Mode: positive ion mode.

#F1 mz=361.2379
above 30% of base peak: 297.221 [C21H29O+]	315.232 [C21H31O2+]	343.227 [C22H31O3+]	361.238 [C22H33O4+ precursor]
10-30%: 279.211 [C21H27+]	298.225	316.235	344.230
below 10%: 119.085 [C9H11+]	159.117 [C12H15+]	171.118	173.133 [C13H17+]	187.148 [C14H19+]	227.179 [C17H23+]	255.211 [C19H27+]	257.190 [C18H25O+]	269.190 [C19H25O+]	325.216 [C22H29O2+]
Result: Ion formula C22H33O4+; adduct and structure open. Observed at 4.7 min.

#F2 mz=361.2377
above 30% of base peak: 297.222 [C21H29O+]	315.232 [C21H31O2+]	343.227 [C22H31O3+]	361.237 [C22H33O4+ precursor]
10-30%: 269.190 [C19H25O+]	298.226	316.235	344.230
below 10%: 119.085 [C9H11+]	133.102	145.101 [C11H13+]	159.117 [C12H15+]	173.133 [C13H17+]	187.148 [C14H19+]	227.180 [C17H23+]	255.212 [C19H27+]	279.211 [C21H27+]	325.217 [C22H29O2+]
Result: Ion formula C22H33O4+; adduct and structure open. Observed at 4.7 min.

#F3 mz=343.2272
above 30% of base peak: 240.231	297.222 [C21H29O+]	298.225	315.232 [C21H31O2+]	343.229 [C22H31O3+ precursor]
10-30%: 133.103	145.102	159.115	171.117 [C13H15+]	173.136	183.116 [C14H15+]	185.131 [C14H17+]	241.238	255.207	269.189 [C19H25O+]	279.211 [C21H27+]	316.237	325.220
Result: Ion formula C22H31O3+; adduct and structure open. Observed at 4.7 min.

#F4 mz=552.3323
above 30% of base peak: 552.332 [C33H46NO6+ precursor]
10-30%: 136.076 [C8H10NO+]	182.081 [C9H12NO3+]	325.252 [C23H33O+]	371.258 [C24H35O3+]
below 10%: 145.101 [C11H13+]	147.118	165.055 [C9H9O3+]	199.150	211.148 [C16H19+]	213.165	307.243 [C23H31+]	326.256	335.236 [C24H31O+]	353.248 [C24H33O2+]	372.262	506.328 [C32H44NO4+]	534.322 [C33H44NO5+]
Result: Ion C33H46NO6+, likely [M+H]+ of C33H45NO6; structure open. Likely class: Steroids and steroid derivatives. Observed at 4.8 min.
Possible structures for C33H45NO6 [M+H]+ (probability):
  CC(CCC(=O)NC(Cc1ccc(O)cc1)C(=O)O)C1CCC2C3CCC4CC(=O)CCC4(C)C3CC(=O)C12C (in silico) 18%
  none of these 82%

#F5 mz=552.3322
above 30% of base peak: 552.332 [C33H46NO6+ precursor]
10-30%: 136.076 [C8H10NO+]	182.082 [C9H12NO3+]	325.253 [C23H33O+]
below 10%: 145.101 [C11H13+]	147.117 [C11H15+]	165.055 [C9H9O3+]	183.086	199.147 [C15H19+]	211.149	307.243	326.259	335.238 [C24H31O+]	353.250	371.260 [C27H33N+•]	506.329	507.329	534.322 [C33H44NO5+]
Result: Ion C33H46NO6+, likely [M+H]+ of C33H45NO6; structure open. Likely class: Steroids and steroid derivatives. Observed at 4.8 min.
Possible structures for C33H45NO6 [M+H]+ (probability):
  CC(CCC(=O)NC(Cc1ccc(O)cc1)C(=O)O)C1CCC2C3CCC4CC(=O)CCC4(C)C3CC(=O)C12C (in silico) 18%
  none of these 82%

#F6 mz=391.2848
above 30% of base peak: 327.268 [C23H35O+]	355.264 [C24H35O2+]	373.275 [C24H37O3+]	389.241
10-30%: 201.165	215.179 [C16H23+]	309.257 [C23H33+]	337.251 [C24H33O+]	356.267	374.277	391.285 [C24H39O4+ precursor]
below 10%: 133.102 [C10H13+]	135.115	147.119	159.115	161.132 [C12H17+]	175.147 [C13H19+]	213.165
Result: C24H38O4, [M+H]+: 12-Ketolithocholic acid or an isomer (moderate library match). CC(CCC(=O)O)C1CCC2C3CCC4CC(O)CCC4(C)C3CC(=O)C12C. Compound class: Lipids and lipid-like molecules > Steroids and steroid derivatives. Observed at 4.9 min.

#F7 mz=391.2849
above 30% of base peak: 327.268 [C23H35O+]	355.263 [C24H35O2+]	373.275 [C24H37O3+]	391.285 [C24H39O4+ precursor]
10-30%: 309.260	337.254	356.267	374.277
below 10%: 135.118	145.100 [C11H13+]	161.132 [C12H17+]	199.149	201.164 [C15H21+]	215.181	310.260	319.242 [C24H31+]	328.272	389.268
Result: C24H38O4, [M+H]+: 12-Ketolithocholic acid or an isomer (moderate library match). CC(CCC(=O)O)C1CCC2C3CCC4CC(O)CCC4(C)C3CC(=O)C12C. Observed at 4.9 min.

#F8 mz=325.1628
above 30% of base peak: 325.162 [C15H26NaO6+ precursor]
10-30%: 123.117 [C9H15+]	265.142 [C15H21O4+]
below 10%: 77.006	81.070 [C6H9+]	82.072	83.011 [C2H4NaO2+]	95.085 [C7H11+]	163.143	183.139 [C11H19O2+]	205.115	243.158 [C13H23O4+]	263.167	266.156	285.284	307.200	323.182	323.269
Result: Ion C15H26NaO6+, likely [M+Na]+ of C15H26O6; structure open. Observed at 5.0 min.
Possible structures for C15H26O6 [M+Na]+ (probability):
  2,2-bis(acetyloxymethyl)heptyl acetate, CCCCCC(COC(C)=O)(COC(C)=O)COC(C)=O 8%
  (3,6-diacetyloxy-2,4-dimethylheptyl) acetate, CC(=O)OCC(C)C(OC(C)=O)C(C)CC(C)OC(C)=O 8%
  none of these 84%

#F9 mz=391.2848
above 30% of base peak: 309.257 [C23H33+]	355.265 [C24H35O2+]	373.274 [C24H37O3+]
10-30%: 145.102 [C11H13+]	310.263	337.255	356.267	374.277	391.286 [C24H39O4+ precursor]
below 10%: 135.116	149.133	161.133 [C12H17+]	199.148 [C15H19+]	201.165	215.180 [C16H23+]	227.180 [C17H23+]	327.266 [C23H35O+]	338.259
Result: Tentative: 12-Ketolithocholic acid (C24H38O4, [M+H]+), C12CCC3CC(O)CCC3(C)C1CC(=O)C1(C)C(C(C)CCC(=O)O)CCC21, or a close isomer. Class: Steroids and steroid derivatives. Observed at 5.1 min.

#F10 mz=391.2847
above 30% of base peak: 309.258 [C23H33+]	355.263 [C24H35O2+]	373.275 [C24H37O3+]
10-30%: 145.101 [C11H13+]	310.261	337.253 [C24H33O+]	356.268	374.277	391.285 [C24H39O4+ precursor]
below 10%: 149.133 [C11H17+]	159.118	199.148 [C15H19+]	201.164 [C15H21+]	213.163 [C16H21+]	215.179 [C16H23+]	227.179 [C17H23+]	245.154 [C16H21O2+]	319.240 [C24H31+]
Result: [M+H]+ of 12-Ketolithocholic acid (C24H38O4); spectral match. CC(CCC(=O)O)C1CCC2C3CCC4CC(O)CCC4(C)C3CC(=O)C12C. Observed at 5.1 min.

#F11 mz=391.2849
above 30% of base peak: 309.258 [C23H33+]	355.264 [C24H35O2+]	373.274 [C24H37O3+]
10-30%: 145.101 [C11H13+]	310.261	337.254 [C24H33O+]	356.266	374.278	391.285 [C24H39O4+ precursor]
below 10%: 147.117	149.132 [C11H17+]	161.133 [C12H17+]	199.149 [C15H19+]	201.162 [C15H21+]	213.164 [C16H21+]	215.179 [C16H23+]	327.271	338.256
Result: C24H38O4, seen as [M+H]+. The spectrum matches 12-Ketolithocholic acid, CC(CCC(=O)O)C1CCC2C3CCC4CC(O)CCC4(C)C3CC(=O)C12C (MSI level 2). Observed at 5.1 min.

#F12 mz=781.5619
above 30% of base peak: 309.259	355.264 [C24H35O2+]	373.273 [C24H37O3+]	391.283 [C24H39O4+]	392.289
10-30%: 310.264	337.254 [C24H33O+]	356.272 [C24H36O2+•]	374.279 [C24H38O3+•]
below 10%: 145.099	171.136	199.151	213.166	227.180 [C17H23+]	338.253	375.296	778.523	779.378
Result: Ion formula C48H77O8+; adduct and structure open. Likely class: Steroids and steroid derivatives. Observed at 5.1 min.

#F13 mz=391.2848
above 30% of base peak: 309.258 [C23H33+]	355.264 [C24H35O2+]	371.260	373.274 [C24H37O3+]	391.284 [C24H39O4+ precursor]
10-30%: 145.101 [C11H13+]	147.116	215.181	310.262	325.251	337.253 [C24H33O+]	356.267	372.261	374.277
below 10%: 149.133 [C11H17+]	199.148 [C15H19+]	245.152 [C16H21O2+]	353.249
Result: [M+H]+ of C24H38O4. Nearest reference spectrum 12-Ketolithocholic acid, C1CC2C3CCC4CC(O)CCC4(C)C3CC(=O)C2(C)C1C(C)CCC(=O)O; the fit is partial, so an isomer is as likely. Observed at 5.1 min.

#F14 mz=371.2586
above 30% of base peak: 147.117 [C11H15+]	325.253 [C23H33O+]	371.258 [C24H35O3+ precursor]
10-30%: 145.101 [C11H13+]	159.117 [C12H15+]	199.148 [C15H19+]	213.163 [C16H21+]	307.242 [C23H31+]	326.257	335.238 [C24H31O+]	353.249
below 10%: 119.086 [C9H11+]	161.133 [C12H17+]	165.127 [C11H17O+]	171.115	197.132 [C15H17+]	243.140	354.250
Result: Ion formula C24H35O3+; adduct and structure open. Likely class: Steroids and steroid derivatives. Observed at 5.1 min.

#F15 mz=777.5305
above 30% of base peak: 325.253 [C23H33O+]	371.259 [C24H35O3+]	389.269 [C24H37O4+]
10-30%: 326.256	353.248 [C24H33O2+]	372.262	390.272
below 10%: 147.117 [C11H15+]	199.149	307.242 [C23H31+]	335.238 [C24H31O+]	354.250	391.278
Result: Ion formula C48H73O8+; adduct and structure open. Likely class: Steroids and steroid derivatives. Observed at 5.1 min.

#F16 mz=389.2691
above 30% of base peak: 325.253 [C23H33O+]	371.259 [C24H35O3+]
10-30%: 147.117 [C11H15+]	326.256	353.248 [C24H33O2+]	372.262
below 10%: 145.101 [C11H13+]	199.148 [C15H19+]	213.164 [C16H21+]	307.243 [C23H31+]	335.237 [C24H31O+]	354.251	389.269 [C24H37O4+ precursor]
Result: Ion formula C24H37O4+; adduct and structure open. Likely class: Steroids and steroid derivatives. Observed at 5.1 min.

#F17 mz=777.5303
above 30% of base peak: 325.253 [C23H33O+]	371.259 [C24H35O3+]	389.269 [C24H37O4+]
10-30%: 326.256	353.248 [C24H33O2+]	372.262	390.273
below 10%: 147.117 [C11H15+]	307.243 [C23H31+]	335.238 [C24H31O+]	354.251
Result: Ion formula C48H73O8+; adduct and structure open. Likely class: Steroids and steroid derivatives. Observed at 5.1 min.

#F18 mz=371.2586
above 30% of base peak: 147.117 [C11H15+]	325.253 [C23H33O+]	353.249 [C24H33O2+]	371.258 [C24H35O3+ precursor]
10-30%: 145.101 [C11H13+]	199.148 [C15H19+]	307.242 [C23H31+]	326.256	335.237 [C24H31O+]
below 10%: 119.086 [C9H11+]	133.101 [C10H13+]	159.117 [C12H15+]	161.133 [C12H17+]	197.132 [C15H17+]	211.149 [C16H19+]	213.163 [C16H21+]	243.138 [C16H19O2+]	354.250
Result: Ion formula C24H35O3+; adduct and structure open. Observed at 5.1 min.

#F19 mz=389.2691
above 30% of base peak: 325.253 [C23H33O+]	371.259 [C24H35O3+]
10-30%: 147.117 [C11H15+]	353.248 [C24H33O2+]	372.262
below 10%: 145.101 [C11H13+]	199.149 [C15H19+]	213.164 [C16H21+]	307.242 [C23H31+]	326.256	335.238 [C24H31O+]	389.269 [C24H37O4+ precursor]
Result: Ion formula C24H37O4+; adduct and structure open. Likely class: Steroids and steroid derivatives. Observed at 5.1 min.

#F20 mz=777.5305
above 30% of base peak: 325.253 [C23H33O+]	371.259 [C24H35O3+]	389.269 [C24H37O4+]
10-30%: 326.257	353.248 [C24H33O2+]	372.262	390.272
below 10%: 147.117 [C11H15+]	307.243 [C23H31+]	335.237 [C24H31O+]	354.251	391.275
Result: Ion formula C48H73O8+; adduct and structure open. Observed at 5.1 min.

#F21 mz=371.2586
above 30% of base peak: 147.117 [C11H15+]	325.253 [C23H33O+]	371.258 [C24H35O3+ precursor]
10-30%: 145.101 [C11H13+]	199.148 [C15H19+]	307.244	326.257	335.237 [C24H31O+]	353.248 [C24H33O2+]
below 10%: 119.085 [C9H11+]	159.118	161.132 [C12H17+]	165.128 [C11H17O+]	171.117 [C13H15+]	197.132 [C15H17+]	211.147 [C16H19+]	213.164 [C16H21+]	354.252
Result: Ion formula C24H35O3+; adduct and structure open. Likely class: Steroids and steroid derivatives. Observed at 5.1 min.

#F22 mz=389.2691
above 30% of base peak: 325.253 [C23H33O+]	371.258 [C24H35O3+]
10-30%: 147.117 [C11H15+]	353.248 [C24H33O2+]	372.262
below 10%: 145.101 [C11H13+]	199.148 [C15H19+]	213.164 [C16H21+]	307.243 [C23H31+]	326.257	335.237 [C24H31O+]	389.269 [C24H37O4+ precursor]
Result: Ion formula C24H37O4+; adduct and structure open. Likely class: Steroids and steroid derivatives. Observed at 5.2 min.

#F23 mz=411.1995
above 30% of base peak: 411.199 [C19H32NaO8+ precursor]
10-30%: 149.133 [C11H17+]
below 10%: 93.069 [C7H9+]	107.084	121.100	147.112	150.134	167.137	231.134 [C13H20NaO2+]	291.159 [C17H23O4+]	291.196 [C18H27O3+]	292.163	329.200	349.204	351.178 [C17H28NaO6+]	352.185	405.161	409.219
Result: Ion C19H32NaO8+, likely [M+Na]+ of C19H32O8; structure open. Likely class: Carboxylic acids and derivatives. Observed at 5.2 min.

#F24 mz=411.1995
above 30% of base peak: 411.199 [C19H32NaO8+ precursor]
10-30%: 149.132 [C11H17+]	351.178
below 10%: 83.011	83.085 [C6H11+]	93.069 [C7H9+]	107.086 [C8H11+]	121.104	167.142 [C11H19O+]	175.147 [C13H19+]	189.161	291.156 [C15H24NaO4+]	329.199	349.199 [C18H30NaO5+]	352.184	405.173	409.214
Result: Ion C19H32NaO8+, likely [M+Na]+ of C19H32O8; structure open. Likely class: Carboxylic acids and derivatives. Observed at 5.2 min.

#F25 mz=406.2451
above 30% of base peak: 149.133 [C11H17+]	329.195 [C17H29O6+]
10-30%: 93.070 [C7H9+]
below 10%: 81.070 [C6H9+]	107.084 [C8H11+]	121.101 [C9H13+]	269.176	353.252
Result: Ion C19H36NO8+, likely [M+NH4]+ of C19H32O8; structure open. Likely class: Carboxylic acids and derivatives. Observed at 5.3 min.

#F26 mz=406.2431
above 30% of base peak: 149.133 [C11H17+]	329.196 [C17H29O6+]
10-30%: 81.070 [C6H9+]	93.069 [C7H9+]	107.086	150.136	330.201
below 10%: 79.055 [C6H7+]	137.102	214.144 [C11H20NO3+]	267.208	270.178	287.162 [C18H23O3+]	301.215	317.230 [C17H33O5+]	349.153	353.250	371.266
Result: Ion C19H36NO8+, likely [M+NH4]+ of C19H32O8; structure open. Likely class: Carboxylic acids and derivatives. Observed at 5.3 min.

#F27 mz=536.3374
above 30% of base peak: 325.254 [C23H33O+]	536.336 [C33H46NO5+ precursor]
10-30%: 120.081 [C8H10N+]	147.117 [C11H15+]	166.087 [C9H12NO2+]	353.248 [C24H33O2+]	371.258 [C24H35O3+]
below 10%: 145.101 [C11H13+]	161.134	167.089	199.147 [C15H19+]	213.164 [C16H21+]	243.138 [C16H19O2+]	307.242 [C23H31+]	326.257	335.236 [C24H31O+]	372.264 [C24H36O3+•]	518.328 [C33H44NO4+]
Result: Ion C33H46NO5+, likely [M+H]+ of C33H45NO5; structure open. Likely class: Steroids and steroid derivatives. Observed at 5.4 min.

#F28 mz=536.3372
above 30% of base peak: 536.337 [C33H46NO5+ precursor]
10-30%: 166.086 [C9H12NO2+]	325.253 [C23H33O+]	371.259 [C24H35O3+]
below 10%: 120.081 [C8H10N+]	145.101 [C11H13+]	147.117 [C11H15+]	167.087	199.150	211.147 [C16H19+]	213.164 [C16H21+]	307.242 [C23H31+]	326.255	335.237 [C24H31O+]	353.249 [C24H33O2+]	372.261	490.332 [C32H44NO3+]	518.328 [C33H44NO4+]
Result: Ion C33H46NO5+, likely [M+H]+ of C33H45NO5; structure open. Likely class: Steroids and steroid derivatives. Observed at 5.4 min.

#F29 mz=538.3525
above 30% of base peak: 87.044 [C4H7O2+]	120.081 [C8H10N+]	166.085	199.168 [C12H23O2+]	520.338 [C33H46NO4+]
10-30%: 133.104	149.062	189.122	319.250 [C20H33NO2+•]	321.254	337.253 [C24H33O+]	338.258	477.246	502.340	521.344	522.354	523.395	538.348 [C33H48NO5+ precursor]
Result: Ion formula C33H48NO5+; adduct and structure open. Likely class: Steroids and steroid derivatives. Observed at 5.7 min.
Possible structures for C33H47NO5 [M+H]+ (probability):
  7-oxophenylalaninolithocholic acid, CC(CCC(=O)NC(Cc1ccccc1)C(=O)O)C1CCC2C3C(=O)CC4CC(O)CCC4(C)C3CCC12C 12%
  CC(CCC(=O)NC(Cc1ccccc1)C(=O)O)C1CCC2C3C(O)CC4CC(=O)CCC4(C)C3CCC12C (in silico) 4%
  none of these 84%

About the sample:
Species: Homo sapiens
Instrument: maXis impact HD
Material: stool (fecal swab)
Method: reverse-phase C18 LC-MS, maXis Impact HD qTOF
Extract: 90% ethanol-water
Study: American Gut Phase 1 - Metabolomics
Tags: human, stool, fecal, metabolome
